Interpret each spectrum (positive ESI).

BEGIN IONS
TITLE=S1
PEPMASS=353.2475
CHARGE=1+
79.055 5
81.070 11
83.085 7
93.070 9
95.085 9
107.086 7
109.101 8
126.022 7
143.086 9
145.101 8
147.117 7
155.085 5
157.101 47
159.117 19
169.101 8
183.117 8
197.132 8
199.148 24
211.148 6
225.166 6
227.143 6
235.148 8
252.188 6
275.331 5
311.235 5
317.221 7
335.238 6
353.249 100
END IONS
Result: Ion formula C24H33O2+; adduct and structure open. May be an in-source fragment. RT = 4.0 min.
Peak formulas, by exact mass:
- 79.055 = C6H7+
- 81.070 = C6H9+
- 83.085 = C6H11+
- 93.070 = C7H9+
- 95.085 = C7H11+
- 107.086 = C8H11+
- 109.101 = C8H13+
- 143.086 = C11H11+
- 145.101 = C11H13+
- 147.117 = C11H15+
- 155.085 = C12H11+ (C12H22O2 lost)
- 157.101 = C12H13+ (C12H20O2 lost)
- 159.117 = C12H15+ (C12H18O2 lost)
- 169.101 = C13H13+ (C11H20O2 lost)
- 183.117 = C14H15+ (C10H18O2 lost)
- 197.132 = C15H17+ (C9H16O2 lost)
- 199.148 = C15H19+ (C9H14O2 lost)
- 211.148 = C16H19+ (C8H14O2 lost)
- 227.143 = C16H19O+ (C8H14O lost)
- 235.148 = C18H19+ (C6H14O2 lost)
- 252.188 = C19H24+•
- 335.238 = C24H31O+ (H2O lost)
- 353.249 = C24H33O2+ precursor

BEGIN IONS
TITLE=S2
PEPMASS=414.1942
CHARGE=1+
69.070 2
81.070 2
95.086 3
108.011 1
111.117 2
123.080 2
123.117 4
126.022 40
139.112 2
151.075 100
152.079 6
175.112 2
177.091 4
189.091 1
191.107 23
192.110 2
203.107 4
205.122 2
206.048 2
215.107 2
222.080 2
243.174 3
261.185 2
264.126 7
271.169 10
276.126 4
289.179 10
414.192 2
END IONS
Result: C20H32NO6S+; most likely C20H31NO6S as [M+H]+. No structure assigned. RT = 4.0 min.
Peak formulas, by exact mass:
- 123.117 = C9H15+
- 126.022 = C2H8NO3S+
- 151.075 = C9H11O2+
- 177.091 = C11H13O2+
- 191.107 = C12H15O2+
- 203.107 = C13H15O2+
- 264.126 = C11H22NO4S+ (C9H10O2 lost)
- 271.169 = C18H23O2+ (C2H9NO4S lost)
- 276.126 = C12H22NO4S+ (C8H10O2 lost)
- 289.179 = C18H25O3+ (C2H7NO3S lost)
- 414.192 = C20H32NO6S+ precursor
Structure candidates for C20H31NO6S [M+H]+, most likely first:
- 0.23 Cc1c(O)cc2c(c1C)OC(C)(CCCC(C)C(=O)NCCS(=O)(=O)O)CC2 (in silico)
- 0.77 not listed

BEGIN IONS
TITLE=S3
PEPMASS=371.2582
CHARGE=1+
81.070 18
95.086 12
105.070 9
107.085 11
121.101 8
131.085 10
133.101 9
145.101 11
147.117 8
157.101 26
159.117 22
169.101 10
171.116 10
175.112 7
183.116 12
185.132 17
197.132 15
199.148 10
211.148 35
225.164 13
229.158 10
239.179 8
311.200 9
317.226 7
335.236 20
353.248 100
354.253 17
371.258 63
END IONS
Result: Ion formula C24H35O3+; adduct and structure open. RT = 4.0 min.
Peak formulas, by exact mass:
- 81.070 = C6H9+
- 95.086 = C7H11+
- 105.070 = C8H9+
- 107.085 = C8H11+
- 121.101 = C9H13+
- 131.085 = C10H11+
- 133.101 = C10H13+
- 145.101 = C11H13+
- 147.117 = C11H15+
- 157.101 = C12H13+
- 159.117 = C12H15+
- 169.101 = C13H13+
- 171.116 = C13H15+
- 175.112 = C12H15O+ (C12H20O2 lost)
- 183.116 = C14H15+ (C10H20O3 lost)
- 185.132 = C14H17+ (C10H18O3 lost)
- 197.132 = C15H17+ (C9H18O3 lost)
- 199.148 = C15H19+ (C9H16O3 lost)
- 211.148 = C16H19+ (C8H16O3 lost)
- 225.164 = C17H21+ (C7H14O3 lost)
- 229.158 = C16H21O+ (C8H14O2 lost)
- 239.179 = C18H23+ (C6H12O3 lost)
- 311.200 = C21H27O2+ (C3H8O lost)
- 317.226 = C24H29+ (3 H2O lost)
- 335.236 = C24H31O+ (2 H2O lost)
- 353.248 = C24H33O2+ (H2O lost)
- 371.258 = C24H35O3+ precursor

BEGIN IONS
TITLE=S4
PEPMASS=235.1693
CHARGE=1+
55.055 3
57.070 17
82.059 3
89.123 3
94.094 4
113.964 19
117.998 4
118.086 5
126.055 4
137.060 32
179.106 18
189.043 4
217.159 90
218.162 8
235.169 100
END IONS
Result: C15H23O2+; most likely C15H22O2 as [M+H]+. No structure assigned. RT = 4.1 min.
Peak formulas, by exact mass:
- 57.070 = C4H9+ (C11H14O2 lost)
- 137.060 = C8H9O2+ (C7H14 lost)
- 179.106 = C11H15O2+ (C4H8 lost)
- 217.159 = C15H21O+ (H2O lost)
- 235.169 = C15H23O2+ precursor
Structure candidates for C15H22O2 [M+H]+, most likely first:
- 0.08 3,5-Di-tert-butylbenzoic acid, CC(C)(C)c1cc(C(=O)O)cc(C(C)(C)C)c1
- 0.03 3,5-Di-tert-butylsalicylaldehyde, CC(C)(C)c1cc(C=O)c(O)c(C(C)(C)C)c1
- 0.89 not listed

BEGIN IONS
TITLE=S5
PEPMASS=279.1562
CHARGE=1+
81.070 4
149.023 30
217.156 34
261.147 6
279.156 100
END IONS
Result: Ion formula C14H24NaO4+; adduct and structure open. RT = 4.0 min.
Peak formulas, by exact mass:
- 81.070 = C6H9+ (C8H15NaO4 lost)
- 217.156 = C13H22NaO+ (CH2O3 lost)
- 279.156 = C14H24NaO4+ precursor

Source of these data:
Species: Mus musculus
Mass spectrometer: Q Exactive
Preparation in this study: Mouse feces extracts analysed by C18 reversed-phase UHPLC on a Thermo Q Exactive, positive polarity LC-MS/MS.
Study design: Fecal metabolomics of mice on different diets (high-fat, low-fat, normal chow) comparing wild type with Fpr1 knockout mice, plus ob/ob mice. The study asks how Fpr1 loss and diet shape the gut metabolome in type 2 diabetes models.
Medium: high-fat diet
Material: feces
Data set: SEED - Fpr1
Keywords: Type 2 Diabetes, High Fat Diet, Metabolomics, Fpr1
